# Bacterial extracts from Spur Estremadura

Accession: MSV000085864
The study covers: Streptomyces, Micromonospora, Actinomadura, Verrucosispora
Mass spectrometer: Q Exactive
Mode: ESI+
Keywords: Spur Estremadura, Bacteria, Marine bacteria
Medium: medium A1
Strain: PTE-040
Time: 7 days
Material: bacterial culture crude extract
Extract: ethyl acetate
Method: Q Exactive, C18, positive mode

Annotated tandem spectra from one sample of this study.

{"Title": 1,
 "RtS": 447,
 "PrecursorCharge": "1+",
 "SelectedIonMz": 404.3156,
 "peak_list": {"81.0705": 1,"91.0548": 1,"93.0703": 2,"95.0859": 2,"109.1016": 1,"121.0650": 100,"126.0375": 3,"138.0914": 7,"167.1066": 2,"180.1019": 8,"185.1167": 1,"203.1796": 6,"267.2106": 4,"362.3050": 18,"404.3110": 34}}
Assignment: Likely formula C25H41NO3 ([M+H]+, ion C25H42NO3+).
Fragment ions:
  121.0650 = C8H9O+
  138.0914 = C8H12NO+
  180.1019 = C10H14NO2+
  203.1796 = C15H23+
  362.3050 = C23H40NO2+
  404.3110 = precursor

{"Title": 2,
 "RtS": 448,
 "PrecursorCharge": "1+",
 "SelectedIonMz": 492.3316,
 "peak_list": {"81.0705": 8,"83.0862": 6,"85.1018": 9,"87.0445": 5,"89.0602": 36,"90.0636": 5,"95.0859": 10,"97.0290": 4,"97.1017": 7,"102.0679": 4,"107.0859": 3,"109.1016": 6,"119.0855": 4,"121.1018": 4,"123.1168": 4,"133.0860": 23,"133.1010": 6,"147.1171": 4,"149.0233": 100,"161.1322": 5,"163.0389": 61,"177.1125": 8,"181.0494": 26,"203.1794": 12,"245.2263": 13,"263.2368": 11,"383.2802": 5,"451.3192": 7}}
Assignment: Likely formula C28H42O6 ([M+NH4]+, ion C28H46NO6+).
Fragment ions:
  81.0705 = C6H9+
  83.0862 = C6H11+
  85.1018 = C6H13+
  87.0445 = C4H7O2+
  95.0859 = C7H11+
  97.1017 = C7H13+
  109.1016 = C8H13+
  121.1018 = C9H13+
  133.1010 = C10H13+
  147.1171 = C11H15+
  149.0233 = C8H5O3+
  161.1322 = C12H17+
  163.0389 = C9H7O3+
  181.0494 = C9H9O4+
  203.1794 = C15H23+
  245.2263 = C18H29+
  263.2368 = C18H31O+
  383.2802 = C22H39O5+

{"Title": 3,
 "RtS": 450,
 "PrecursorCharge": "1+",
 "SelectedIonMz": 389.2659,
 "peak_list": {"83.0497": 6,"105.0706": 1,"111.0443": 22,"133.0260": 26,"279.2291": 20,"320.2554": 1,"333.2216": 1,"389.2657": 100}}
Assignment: Likely formula C22H38O4 ([M+Na]+, ion C22H38NaO4+).
Fragment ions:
  83.0497 = C5H7O+
  111.0443 = C6H7O2+
  133.0260 = C6H6NaO2+
  279.2291 = C16H32NaO2+
  389.2657 = precursor
Ranked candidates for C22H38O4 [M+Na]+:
  CCCCCCCCCCCCCCCC(=O)OCc1ccc(CO)o1 (in silico) (15%)
  none of these (85%)

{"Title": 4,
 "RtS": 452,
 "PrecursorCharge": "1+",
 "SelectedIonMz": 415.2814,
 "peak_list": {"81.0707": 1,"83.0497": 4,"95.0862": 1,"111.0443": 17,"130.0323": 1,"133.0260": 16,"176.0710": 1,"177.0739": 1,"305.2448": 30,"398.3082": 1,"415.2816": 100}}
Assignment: Likely formula C24H40O4 ([M+Na]+, ion C24H40NaO4+). Class: Fatty Acyls.
Fragment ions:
  83.0497 = C5H7O+
  111.0443 = C6H7O2+
  133.0260 = C6H6NaO2+
  305.2448 = C18H34NaO2+
  415.2816 = precursor
Ranked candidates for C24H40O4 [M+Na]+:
  CCCCCCCCC=CCCCCCCCC(=O)OCc1ccc(CO)o1 (in silico) (17%)
  none of these (83%)

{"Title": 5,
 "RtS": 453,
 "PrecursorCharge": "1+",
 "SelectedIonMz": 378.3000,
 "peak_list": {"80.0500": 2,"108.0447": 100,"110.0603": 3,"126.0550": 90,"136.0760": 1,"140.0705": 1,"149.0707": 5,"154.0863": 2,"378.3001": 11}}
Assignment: The ion is C23H40NO3+.
Fragment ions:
  108.0447 = C6H6NO+
  126.0550 = C6H8NO2+
  378.3001 = precursor

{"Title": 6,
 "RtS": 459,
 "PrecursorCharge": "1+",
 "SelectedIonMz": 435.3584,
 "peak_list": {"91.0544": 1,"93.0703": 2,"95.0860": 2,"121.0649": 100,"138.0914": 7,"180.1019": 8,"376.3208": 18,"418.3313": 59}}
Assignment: Likely formula C26H43NO3 ([M+NH4]+, ion C26H47N2O3+).
Fragment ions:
  121.0649 = C8H9O+
  138.0914 = C8H12NO+
  180.1019 = C10H14NO2+
  376.3208 = C24H42NO2+
  418.3313 = C26H44NO3+

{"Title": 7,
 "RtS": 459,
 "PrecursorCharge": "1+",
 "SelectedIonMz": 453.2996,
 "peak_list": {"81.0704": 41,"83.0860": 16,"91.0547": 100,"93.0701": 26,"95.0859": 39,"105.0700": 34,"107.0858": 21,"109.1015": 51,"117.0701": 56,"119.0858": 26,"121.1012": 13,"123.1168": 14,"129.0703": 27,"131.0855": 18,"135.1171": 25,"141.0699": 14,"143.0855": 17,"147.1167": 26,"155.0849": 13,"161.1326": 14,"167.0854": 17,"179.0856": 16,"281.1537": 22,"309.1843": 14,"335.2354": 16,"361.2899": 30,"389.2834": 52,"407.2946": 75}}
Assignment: The ion is C29H41O4+.
Fragment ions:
  81.0704 = C6H9+
  83.0860 = C6H11+
  91.0547 = C7H7+
  93.0701 = C7H9+
  95.0859 = C7H11+
  105.0700 = C8H9+
  107.0858 = C8H11+
  109.1015 = C8H13+
  117.0701 = C9H9+
  119.0858 = C9H11+
  121.1012 = C9H13+
  123.1168 = C9H15+
  129.0703 = C10H9+
  131.0855 = C10H11+
  135.1171 = C10H15+
  141.0699 = C11H9+
  143.0855 = C11H11+
  147.1167 = C11H15+
  155.0849 = C12H11+
  161.1326 = C12H17+
  167.0854 = C13H11+
  179.0856 = C14H11+
  281.1537 = C19H21O2+
  309.1843 = C21H25O2+
  361.2899 = C27H37+
  389.2834 = C28H37O+
  407.2946 = C28H39O2+

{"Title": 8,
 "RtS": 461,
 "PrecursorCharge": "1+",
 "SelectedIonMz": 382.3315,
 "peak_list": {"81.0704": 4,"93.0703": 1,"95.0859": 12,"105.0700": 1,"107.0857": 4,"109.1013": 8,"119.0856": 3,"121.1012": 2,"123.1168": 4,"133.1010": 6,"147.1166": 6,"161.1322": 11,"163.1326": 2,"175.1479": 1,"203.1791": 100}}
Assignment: Likely formula C23H40O3 ([M+NH4]+, ion C23H44NO3+). Class: Prenol lipids.
Fragment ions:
  81.0704 = C6H9+
  95.0859 = C7H11+
  109.1013 = C8H13+
  133.1010 = C10H13+
  147.1166 = C11H15+
  161.1322 = C12H17+
  203.1791 = C15H23+

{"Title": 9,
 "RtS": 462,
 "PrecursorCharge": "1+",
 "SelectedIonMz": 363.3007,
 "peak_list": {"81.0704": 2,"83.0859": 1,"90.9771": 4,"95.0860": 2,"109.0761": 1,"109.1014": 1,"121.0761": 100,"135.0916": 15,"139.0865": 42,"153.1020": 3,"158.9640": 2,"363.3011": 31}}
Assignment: Likely formula C22H38N2O2 ([M+H]+, ion C22H39N2O2+).
Fragment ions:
  121.0761 = C7H9N2+
  135.0916 = C8H11N2+
  139.0865 = C7H11N2O+
  363.3011 = precursor

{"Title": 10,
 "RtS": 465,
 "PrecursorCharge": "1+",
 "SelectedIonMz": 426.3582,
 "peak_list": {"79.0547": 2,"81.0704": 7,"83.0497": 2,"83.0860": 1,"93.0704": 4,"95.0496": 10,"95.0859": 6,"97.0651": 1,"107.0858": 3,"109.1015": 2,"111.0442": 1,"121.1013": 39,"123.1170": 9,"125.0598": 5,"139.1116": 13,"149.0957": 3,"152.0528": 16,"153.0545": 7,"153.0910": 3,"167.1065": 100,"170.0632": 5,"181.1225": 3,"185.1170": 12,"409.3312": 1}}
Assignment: The ion is C25H48NO4+.
Fragment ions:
  81.0704 = C6H9+
  93.0704 = C7H9+
  95.0496 = C6H7O+
  95.0859 = C7H11+
  121.1013 = C9H13+
  123.1170 = C9H15+
  125.0598 = C7H9O2+
  139.1116 = C9H15O+
  167.1065 = C10H15O2+
  185.1170 = C10H17O3+

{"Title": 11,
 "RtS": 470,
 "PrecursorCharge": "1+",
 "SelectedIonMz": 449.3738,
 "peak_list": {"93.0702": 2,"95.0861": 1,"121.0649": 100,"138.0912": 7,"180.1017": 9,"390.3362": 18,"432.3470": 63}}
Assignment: The ion is C27H49N2O3+.
Fragment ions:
  121.0649 = C8H9O+
  138.0912 = C8H12NO+
  180.1017 = C10H14NO2+
  390.3362 = C25H44NO2+
  432.3470 = C27H46NO3+

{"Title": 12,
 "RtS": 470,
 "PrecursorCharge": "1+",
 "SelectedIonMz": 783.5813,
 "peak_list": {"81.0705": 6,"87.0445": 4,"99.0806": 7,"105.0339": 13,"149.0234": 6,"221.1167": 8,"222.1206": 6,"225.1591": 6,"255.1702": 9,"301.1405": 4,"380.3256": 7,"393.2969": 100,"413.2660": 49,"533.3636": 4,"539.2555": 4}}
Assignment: Not annotated.

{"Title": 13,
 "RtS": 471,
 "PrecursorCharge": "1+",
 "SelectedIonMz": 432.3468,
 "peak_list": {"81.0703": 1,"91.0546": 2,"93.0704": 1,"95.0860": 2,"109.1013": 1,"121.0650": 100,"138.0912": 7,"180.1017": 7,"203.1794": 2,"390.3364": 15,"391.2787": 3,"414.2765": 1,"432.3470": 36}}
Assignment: The ion is C27H46NO3+. This ion alone may not settle the call. Co-elutes with 11, which gives this ion as a fragment: possibly formed in the source.
Fragment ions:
  121.0650 = C8H9O+
  138.0912 = C8H12NO+
  180.1017 = C10H14NO2+
  390.3364 = C25H44NO2+
  432.3470 = precursor

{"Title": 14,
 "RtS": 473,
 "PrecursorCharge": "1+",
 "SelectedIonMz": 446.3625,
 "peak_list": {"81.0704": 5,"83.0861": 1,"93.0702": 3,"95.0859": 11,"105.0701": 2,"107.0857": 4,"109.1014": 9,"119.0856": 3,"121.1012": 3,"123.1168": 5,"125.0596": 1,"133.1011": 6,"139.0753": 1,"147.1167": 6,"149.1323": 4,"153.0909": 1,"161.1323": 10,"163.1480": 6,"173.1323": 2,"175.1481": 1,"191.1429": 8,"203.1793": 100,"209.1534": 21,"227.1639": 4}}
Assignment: Likely formula C28H44O3 ([M+NH4]+, ion C28H48NO3+). Class: Prenol lipids.
Fragment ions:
  81.0704 = C6H9+
  95.0859 = C7H11+
  107.0857 = C8H11+
  109.1014 = C8H13+
  123.1168 = C9H15+
  133.1011 = C10H13+
  147.1167 = C11H15+
  149.1323 = C11H17+
  161.1323 = C12H17+
  163.1480 = C12H19+
  191.1429 = C13H19O+
  203.1793 = C15H23+
  209.1534 = C13H21O2+

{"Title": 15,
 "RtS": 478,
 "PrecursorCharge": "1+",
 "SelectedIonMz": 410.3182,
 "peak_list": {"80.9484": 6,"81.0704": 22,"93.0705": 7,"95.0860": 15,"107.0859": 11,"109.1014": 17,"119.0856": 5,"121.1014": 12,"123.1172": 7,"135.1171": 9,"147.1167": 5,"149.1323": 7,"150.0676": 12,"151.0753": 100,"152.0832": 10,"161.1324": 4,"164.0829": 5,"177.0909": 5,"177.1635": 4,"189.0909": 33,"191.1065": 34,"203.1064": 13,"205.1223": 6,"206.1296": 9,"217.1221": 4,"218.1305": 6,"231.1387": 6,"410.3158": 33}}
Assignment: Precursor ion composition C28H42O2+; no structure assigned.
Fragment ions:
  81.0704 = C6H9+
  93.0705 = C7H9+
  95.0860 = C7H11+
  107.0859 = C8H11+
  109.1014 = C8H13+
  119.0856 = C9H11+
  121.1014 = C9H13+
  123.1172 = C9H15+
  135.1171 = C10H15+
  147.1167 = C11H15+
  149.1323 = C11H17+
  150.0676 = C9H10O2+•
  151.0753 = C9H11O2+
  161.1324 = C12H17+
  177.0909 = C11H13O2+
  177.1635 = C13H21+
  189.0909 = C12H13O2+
  191.1065 = C12H15O2+
  203.1064 = C13H15O2+
  205.1223 = C13H17O2+
  217.1221 = C14H17O2+
  231.1387 = C15H19O2+
  410.3158 = precursor

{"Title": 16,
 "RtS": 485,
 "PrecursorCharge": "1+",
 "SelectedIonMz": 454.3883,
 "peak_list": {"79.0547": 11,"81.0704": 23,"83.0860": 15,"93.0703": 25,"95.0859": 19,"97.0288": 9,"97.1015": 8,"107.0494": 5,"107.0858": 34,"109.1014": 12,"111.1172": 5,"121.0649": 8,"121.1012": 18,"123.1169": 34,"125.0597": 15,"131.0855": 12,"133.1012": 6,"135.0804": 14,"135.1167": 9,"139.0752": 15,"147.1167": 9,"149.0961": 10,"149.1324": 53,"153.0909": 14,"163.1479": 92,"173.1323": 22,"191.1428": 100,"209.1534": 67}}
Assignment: Likely formula C27H48O4 ([M+NH4]+, ion C27H52NO4+).
Fragment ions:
  79.0547 = C6H7+
  81.0704 = C6H9+
  83.0860 = C6H11+
  93.0703 = C7H9+
  95.0859 = C7H11+
  97.0288 = C5H5O2+
  97.1015 = C7H13+
  107.0494 = C7H7O+
  107.0858 = C8H11+
  109.1014 = C8H13+
  111.1172 = C8H15+
  121.0649 = C8H9O+
  121.1012 = C9H13+
  123.1169 = C9H15+
  125.0597 = C7H9O2+
  131.0855 = C10H11+
  133.1012 = C10H13+
  135.0804 = C9H11O+
  135.1167 = C10H15+
  139.0752 = C8H11O2+
  147.1167 = C11H15+
  149.0961 = C10H13O+
  149.1324 = C11H17+
  153.0909 = C9H13O2+
  163.1479 = C12H19+
  173.1323 = C13H17+
  191.1428 = C13H19O+
  209.1534 = C13H21O2+

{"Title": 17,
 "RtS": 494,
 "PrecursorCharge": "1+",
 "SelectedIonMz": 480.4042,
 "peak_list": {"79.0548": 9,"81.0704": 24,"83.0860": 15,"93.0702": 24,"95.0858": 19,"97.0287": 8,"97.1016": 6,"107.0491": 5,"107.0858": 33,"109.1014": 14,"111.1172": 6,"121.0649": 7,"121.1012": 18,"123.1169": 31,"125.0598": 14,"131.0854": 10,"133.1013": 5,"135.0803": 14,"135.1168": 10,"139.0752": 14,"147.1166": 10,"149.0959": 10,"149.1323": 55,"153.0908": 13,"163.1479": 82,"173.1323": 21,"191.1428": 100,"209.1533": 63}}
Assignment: The ion is C29H54NO4+. Class: Fatty Acyls.
Fragment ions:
  79.0548 = C6H7+
  81.0704 = C6H9+
  83.0860 = C6H11+
  93.0702 = C7H9+
  95.0858 = C7H11+
  97.0287 = C5H5O2+
  97.1016 = C7H13+
  107.0491 = C7H7O+
  107.0858 = C8H11+
  109.1014 = C8H13+
  111.1172 = C8H15+
  121.0649 = C8H9O+
  121.1012 = C9H13+
  123.1169 = C9H15+
  125.0598 = C7H9O2+
  131.0854 = C10H11+
  133.1013 = C10H13+
  135.0803 = C9H11O+
  135.1168 = C10H15+
  139.0752 = C8H11O2+
  147.1166 = C11H15+
  149.0959 = C10H13O+
  149.1323 = C11H17+
  153.0908 = C9H13O2+
  163.1479 = C12H19+
  173.1323 = C13H17+
  191.1428 = C13H19O+
  209.1533 = C13H21O2+

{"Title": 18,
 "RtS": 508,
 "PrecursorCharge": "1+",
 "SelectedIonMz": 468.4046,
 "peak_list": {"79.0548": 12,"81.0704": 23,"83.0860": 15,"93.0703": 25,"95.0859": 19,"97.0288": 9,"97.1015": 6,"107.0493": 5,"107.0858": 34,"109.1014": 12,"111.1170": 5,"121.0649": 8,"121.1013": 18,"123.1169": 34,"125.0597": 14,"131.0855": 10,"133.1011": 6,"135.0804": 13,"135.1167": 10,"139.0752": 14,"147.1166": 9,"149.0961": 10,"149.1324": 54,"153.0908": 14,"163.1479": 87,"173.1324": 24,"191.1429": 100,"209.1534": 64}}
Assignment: The ion is C28H54NO4+.
Fragment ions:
  79.0548 = C6H7+
  81.0704 = C6H9+
  83.0860 = C6H11+
  93.0703 = C7H9+
  95.0859 = C7H11+
  97.0288 = C5H5O2+
  97.1015 = C7H13+
  107.0493 = C7H7O+
  107.0858 = C8H11+
  109.1014 = C8H13+
  111.1170 = C8H15+
  121.0649 = C8H9O+
  121.1013 = C9H13+
  123.1169 = C9H15+
  125.0597 = C7H9O2+
  131.0855 = C10H11+
  133.1011 = C10H13+
  135.0804 = C9H11O+
  135.1167 = C10H15+
  139.0752 = C8H11O2+
  147.1166 = C11H15+
  149.0961 = C10H13O+
  149.1324 = C11H17+
  153.0908 = C9H13O2+
  163.1479 = C12H19+
  173.1324 = C13H17+
  191.1429 = C13H19O+
  209.1534 = C13H21O2+

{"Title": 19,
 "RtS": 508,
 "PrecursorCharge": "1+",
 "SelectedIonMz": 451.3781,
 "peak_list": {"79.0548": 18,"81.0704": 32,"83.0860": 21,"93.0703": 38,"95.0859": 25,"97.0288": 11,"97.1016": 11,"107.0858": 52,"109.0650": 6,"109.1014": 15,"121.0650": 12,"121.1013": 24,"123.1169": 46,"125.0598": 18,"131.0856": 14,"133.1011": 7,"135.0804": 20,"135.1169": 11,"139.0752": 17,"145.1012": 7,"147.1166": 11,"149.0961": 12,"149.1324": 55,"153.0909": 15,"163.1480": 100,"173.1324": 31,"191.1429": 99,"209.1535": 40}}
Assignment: Ion formula probably C28H51O4+.
Fragment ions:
  79.0548 = C6H7+
  81.0704 = C6H9+
  83.0860 = C6H11+
  93.0703 = C7H9+
  95.0859 = C7H11+
  97.0288 = C5H5O2+
  97.1016 = C7H13+
  107.0858 = C8H11+
  109.0650 = C7H9O+
  109.1014 = C8H13+
  121.0650 = C8H9O+
  121.1013 = C9H13+
  123.1169 = C9H15+
  125.0598 = C7H9O2+
  131.0856 = C10H11+
  133.1011 = C10H13+
  135.0804 = C9H11O+
  135.1169 = C10H15+
  139.0752 = C8H11O2+
  145.1012 = C11H13+
  147.1166 = C11H15+
  149.0961 = C10H13O+
  149.1324 = C11H17+
  153.0909 = C9H13O2+
  163.1480 = C12H19+
  173.1324 = C13H17+
  191.1429 = C13H19O+
  209.1535 = C13H21O2+

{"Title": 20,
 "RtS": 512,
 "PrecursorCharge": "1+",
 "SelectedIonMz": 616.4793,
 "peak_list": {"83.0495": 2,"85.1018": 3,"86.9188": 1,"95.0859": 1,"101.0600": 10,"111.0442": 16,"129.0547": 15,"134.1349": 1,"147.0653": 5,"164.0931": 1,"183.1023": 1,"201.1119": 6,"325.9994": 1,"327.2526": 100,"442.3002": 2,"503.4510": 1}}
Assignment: Likely formula C34H62O8 ([M+NH4]+, ion C34H66NO8+). Class: Fatty Acyls.
Fragment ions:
  101.0600 = C5H9O2+
  111.0442 = C6H7O2+
  129.0547 = C6H9O3+
  147.0653 = C6H11O4+
  201.1119 = C10H17O4+
  327.2526 = C19H35O4+

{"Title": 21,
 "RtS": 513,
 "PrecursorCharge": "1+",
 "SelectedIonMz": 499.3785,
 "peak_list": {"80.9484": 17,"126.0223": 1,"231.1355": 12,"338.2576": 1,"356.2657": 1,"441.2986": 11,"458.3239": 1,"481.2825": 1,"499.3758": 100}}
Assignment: No confident match or formula.

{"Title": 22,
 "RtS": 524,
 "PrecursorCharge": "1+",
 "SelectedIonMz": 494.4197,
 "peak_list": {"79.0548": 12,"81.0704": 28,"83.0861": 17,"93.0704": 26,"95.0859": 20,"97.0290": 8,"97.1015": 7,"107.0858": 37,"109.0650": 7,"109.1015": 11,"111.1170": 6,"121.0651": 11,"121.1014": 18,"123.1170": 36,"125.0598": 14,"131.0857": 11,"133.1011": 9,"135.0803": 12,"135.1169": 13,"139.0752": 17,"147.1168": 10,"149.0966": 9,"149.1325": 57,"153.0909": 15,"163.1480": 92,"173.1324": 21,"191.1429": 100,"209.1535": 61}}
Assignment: The ion is C30H56NO4+. Class: Fatty Acyls.
Fragment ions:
  79.0548 = C6H7+
  81.0704 = C6H9+
  83.0861 = C6H11+
  93.0704 = C7H9+
  95.0859 = C7H11+
  97.0290 = C5H5O2+
  97.1015 = C7H13+
  107.0858 = C8H11+
  109.0650 = C7H9O+
  109.1015 = C8H13+
  111.1170 = C8H15+
  121.0651 = C8H9O+
  121.1014 = C9H13+
  123.1170 = C9H15+
  125.0598 = C7H9O2+
  131.0857 = C10H11+
  133.1011 = C10H13+
  135.0803 = C9H11O+
  135.1169 = C10H15+
  139.0752 = C8H11O2+
  147.1168 = C11H15+
  149.0966 = C10H13O+
  149.1325 = C11H17+
  153.0909 = C9H13O2+
  163.1480 = C12H19+
  173.1324 = C13H17+
  191.1429 = C13H19O+
  209.1535 = C13H21O2+

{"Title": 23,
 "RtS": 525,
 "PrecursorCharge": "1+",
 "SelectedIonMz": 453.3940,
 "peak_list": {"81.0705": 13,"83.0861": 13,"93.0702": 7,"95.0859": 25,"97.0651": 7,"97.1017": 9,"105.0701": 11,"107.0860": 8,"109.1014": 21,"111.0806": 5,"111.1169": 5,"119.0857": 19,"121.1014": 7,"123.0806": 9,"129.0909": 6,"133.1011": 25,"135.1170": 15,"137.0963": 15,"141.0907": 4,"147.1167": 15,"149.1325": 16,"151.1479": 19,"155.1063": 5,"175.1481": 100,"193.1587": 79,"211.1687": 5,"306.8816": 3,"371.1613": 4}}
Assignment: Ion formula probably C28H53O4+.
Fragment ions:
  81.0705 = C6H9+
  83.0861 = C6H11+
  93.0702 = C7H9+
  95.0859 = C7H11+
  97.0651 = C6H9O+
  97.1017 = C7H13+
  105.0701 = C8H9+
  107.0860 = C8H11+
  109.1014 = C8H13+
  111.0806 = C7H11O+
  111.1169 = C8H15+
  119.0857 = C9H11+
  121.1014 = C9H13+
  123.0806 = C8H11O+
  129.0909 = C7H13O2+
  133.1011 = C10H13+
  135.1170 = C10H15+
  137.0963 = C9H13O+
  147.1167 = C11H15+
  149.1325 = C11H17+
  151.1479 = C11H19+
  155.1063 = C9H15O2+
  175.1481 = C13H19+
  193.1587 = C13H21O+
  211.1687 = C13H23O2+
